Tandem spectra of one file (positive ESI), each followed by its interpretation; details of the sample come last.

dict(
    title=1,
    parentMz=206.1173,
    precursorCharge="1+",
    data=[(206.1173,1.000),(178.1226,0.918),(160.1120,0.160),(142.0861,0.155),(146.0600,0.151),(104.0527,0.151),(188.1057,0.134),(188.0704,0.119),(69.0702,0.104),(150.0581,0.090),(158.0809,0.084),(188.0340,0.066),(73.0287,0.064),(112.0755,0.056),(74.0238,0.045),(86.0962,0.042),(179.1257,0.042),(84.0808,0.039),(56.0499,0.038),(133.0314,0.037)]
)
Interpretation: Ion formula C12H16NO2+; adduct and structure open. (p = 0.96). RT 99 s.
Peak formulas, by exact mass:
  56.0499 = C3H6N+
  69.0702 = C5H9+
  73.0287 = C3H5O2+
  74.0238 = C2H4NO2+
  84.0808 = C5H10N+
  86.0962 = C5H12N+
  112.0755 = C6H10NO+
  142.0861 = C7H12NO2+
  146.0600 = C9H8NO+
  160.1120 = C11H14N+
  178.1226 = C11H16NO+
  206.1173 = precursor

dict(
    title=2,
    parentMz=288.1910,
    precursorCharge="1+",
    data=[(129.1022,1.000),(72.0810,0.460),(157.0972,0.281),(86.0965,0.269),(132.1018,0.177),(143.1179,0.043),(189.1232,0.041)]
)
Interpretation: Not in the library, but it fragments like ValylIsoleucine (CCC(C)C(NC(=O)C(N)C(C)C)C(=O)O) offset by +57.0215 = +C2H3NO. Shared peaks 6, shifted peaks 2. That gives C13H25N3O4 ([M+H]+). The link is tentative. RT 101 s.
Peak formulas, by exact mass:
  72.0810 = C4H10N+
  86.0965 = C5H12N+
  129.1022 = C6H13N2O+
  132.1018 = C6H14NO2+
  143.1179 = C7H15N2O+
  189.1232 = C8H17N2O3+

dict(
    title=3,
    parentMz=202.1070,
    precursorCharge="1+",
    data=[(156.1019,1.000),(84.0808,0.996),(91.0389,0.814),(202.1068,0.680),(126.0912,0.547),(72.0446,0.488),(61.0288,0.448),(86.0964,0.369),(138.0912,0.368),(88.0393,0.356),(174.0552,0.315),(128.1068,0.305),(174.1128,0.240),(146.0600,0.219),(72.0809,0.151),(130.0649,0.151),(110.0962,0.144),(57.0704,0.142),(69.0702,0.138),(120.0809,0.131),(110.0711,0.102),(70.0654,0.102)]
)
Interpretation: Ion formula C9H16NO4+; adduct and structure open. (p = 0.97). RT 99 s.
Peak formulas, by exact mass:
  57.0704 = C4H9+
  61.0288 = C2H5O2+
  69.0702 = C5H9+
  70.0654 = C4H8N+
  72.0446 = C3H6NO+
  72.0809 = C4H10N+
  84.0808 = C5H10N+
  86.0964 = C5H12N+
  88.0393 = C3H6NO2+
  91.0389 = C3H7O3+
  110.0962 = C7H12N+
  120.0809 = C8H10N+
  126.0912 = C7H12NO+
  128.1068 = C7H14NO+
  130.0649 = C9H8N+
  138.0912 = C8H12NO+
  156.1019 = C8H14NO2+
  174.1128 = C8H16NO3+
  202.1068 = precursor

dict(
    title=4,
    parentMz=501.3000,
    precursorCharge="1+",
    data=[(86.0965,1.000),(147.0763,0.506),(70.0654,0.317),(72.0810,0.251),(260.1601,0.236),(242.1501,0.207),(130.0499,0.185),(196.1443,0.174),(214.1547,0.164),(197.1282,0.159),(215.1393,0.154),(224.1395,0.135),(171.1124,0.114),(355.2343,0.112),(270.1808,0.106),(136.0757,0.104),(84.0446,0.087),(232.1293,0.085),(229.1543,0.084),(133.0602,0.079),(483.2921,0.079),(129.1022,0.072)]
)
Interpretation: C22H41N6O7+; most likely C22H40N6O7 as [M+H]+. No structure assigned. Class: Polypeptides. (p = 0.94). RT 102 s.
Structure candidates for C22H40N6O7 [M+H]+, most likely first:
  CC(C)CC(NC(=O)C(N)CCC(N)=O)C(=O)NC(CC(C)C)C(=O)NC(CCC(N)=O)C(=O)O (in silico) 0.11
  CCC(C)C(NC(=O)C(N)CCC(N)=O)C(=O)NC(CC(C)C)C(=O)NC(CCC(N)=O)C(=O)O (in silico) 0.04
  not listed 0.85
Peak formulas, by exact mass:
  70.0654 = C4H8N+
  72.0810 = C4H10N+
  84.0446 = C4H6NO+
  86.0965 = C5H12N+
  129.1022 = C6H13N2O+
  130.0499 = C5H8NO3+
  133.0602 = C4H9N2O3+
  136.0757 = C8H10NO+
  147.0763 = C5H11N2O3+
  171.1124 = C8H15N2O2+
  196.1443 = C10H18N3O+
  197.1282 = C10H17N2O2+
  214.1547 = C10H20N3O2+
  215.1393 = C10H19N2O3+
  224.1395 = C11H18N3O2+
  229.1543 = C11H21N2O3+
  232.1293 = C9H18N3O4+
  242.1501 = C11H20N3O3+
  260.1601 = C11H22N3O4+
  270.1808 = C13H24N3O3+
  355.2343 = C17H31N4O4+
  483.2921 = C22H39N6O6+

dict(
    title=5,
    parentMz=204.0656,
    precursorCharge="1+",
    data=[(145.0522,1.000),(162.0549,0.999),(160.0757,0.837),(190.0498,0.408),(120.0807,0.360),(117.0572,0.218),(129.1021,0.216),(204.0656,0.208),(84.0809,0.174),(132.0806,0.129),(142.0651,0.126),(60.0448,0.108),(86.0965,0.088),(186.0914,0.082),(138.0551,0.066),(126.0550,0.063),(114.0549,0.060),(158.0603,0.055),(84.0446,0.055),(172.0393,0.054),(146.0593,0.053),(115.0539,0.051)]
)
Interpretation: Ion formula C11H10NO3+; adduct and structure open. (p = 1.00). RT 103 s.
Peak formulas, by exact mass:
  84.0446 = C4H6NO+
  115.0539 = C9H7+
  117.0572 = C8H7N+•
  120.0807 = C8H10N+
  132.0806 = C9H10N+
  138.0551 = C7H8NO2+
  142.0651 = C10H8N+
  145.0522 = C9H7NO+•
  146.0593 = C9H8NO+
  158.0603 = C10H8NO+
  160.0757 = C10H10NO+
  162.0549 = C9H8NO2+
  172.0393 = C10H6NO2+
  190.0498 = C10H8NO3+
  204.0656 = precursor

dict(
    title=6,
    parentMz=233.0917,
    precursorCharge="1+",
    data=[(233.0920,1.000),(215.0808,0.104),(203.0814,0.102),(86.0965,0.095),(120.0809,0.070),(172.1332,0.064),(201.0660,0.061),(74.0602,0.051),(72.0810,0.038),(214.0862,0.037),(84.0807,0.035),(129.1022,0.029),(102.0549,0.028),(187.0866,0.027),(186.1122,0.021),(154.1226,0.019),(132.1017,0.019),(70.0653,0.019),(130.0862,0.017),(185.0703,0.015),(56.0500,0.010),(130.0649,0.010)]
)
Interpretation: C12H13N2O3+; most likely C12H12N2O3 as [M+H]+. No structure assigned. (p = 0.76). RT 100 s.
Structure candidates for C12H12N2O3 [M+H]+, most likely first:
  O=C1NC(CO)C(=O)NC1=Cc1ccccc1 (in silico) 0.13
  O=c1[nH]c2cc(CO)cnc2c2c1COCC2 0.04
  nalidixic acid, CCn1cc(C(=O)O)c(=O)c2ccc(C)nc21 0.04
  not listed 0.79
Peak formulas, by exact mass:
  56.0500 = C3H6N+
  70.0653 = C4H8N+
  74.0602 = C3H8NO+
  102.0549 = C4H8NO2+
  120.0809 = C8H10N+
  130.0649 = C9H8N+
  185.0703 = C11H9N2O+
  187.0866 = C11H11N2O+
  201.0660 = C11H9N2O2+
  203.0814 = C11H11N2O2+
  215.0808 = C12H11N2O2+
  233.0920 = precursor

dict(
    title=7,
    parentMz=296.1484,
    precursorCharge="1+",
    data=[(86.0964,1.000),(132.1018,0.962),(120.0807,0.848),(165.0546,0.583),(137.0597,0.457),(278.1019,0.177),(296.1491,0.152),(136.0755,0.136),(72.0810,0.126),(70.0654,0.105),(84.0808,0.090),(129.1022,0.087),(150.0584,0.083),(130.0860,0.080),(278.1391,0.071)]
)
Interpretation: C15H22NO5+; most likely C15H21NO5 as [M+H]+. No structure assigned. Class: Carboxylic acids and derivatives. (p = 0.97). RT 102 s.
Peak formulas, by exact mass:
  70.0654 = C4H8N+
  72.0810 = C4H10N+
  84.0808 = C5H10N+
  86.0964 = C5H12N+
  120.0807 = C8H10N+
  130.0860 = C6H12NO2+
  132.1018 = C6H14NO2+
  136.0755 = C8H10NO+
  137.0597 = C8H9O2+
  165.0546 = C9H9O3+
  278.1391 = C15H20NO4+
  296.1491 = precursor

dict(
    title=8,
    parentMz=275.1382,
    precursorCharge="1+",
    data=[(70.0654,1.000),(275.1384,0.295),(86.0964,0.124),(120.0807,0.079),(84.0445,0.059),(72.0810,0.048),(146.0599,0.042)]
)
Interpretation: Ion formula C15H19N2O3+; adduct and structure open. Class: Carboxylic acids and derivatives. (p = 1.00). RT 105 s.
Peak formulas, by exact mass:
  70.0654 = C4H8N+
  72.0810 = C4H10N+
  84.0445 = C4H6NO+
  86.0964 = C5H12N+
  120.0807 = C8H10N+
  146.0599 = C9H8NO+
  275.1384 = precursor

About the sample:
Source given for the study: environmental samples
Mass spectrometer: Q Exactive
Preparation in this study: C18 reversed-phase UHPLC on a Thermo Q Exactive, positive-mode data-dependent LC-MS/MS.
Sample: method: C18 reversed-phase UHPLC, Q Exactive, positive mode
Data set: EMP 500 Metabolomics
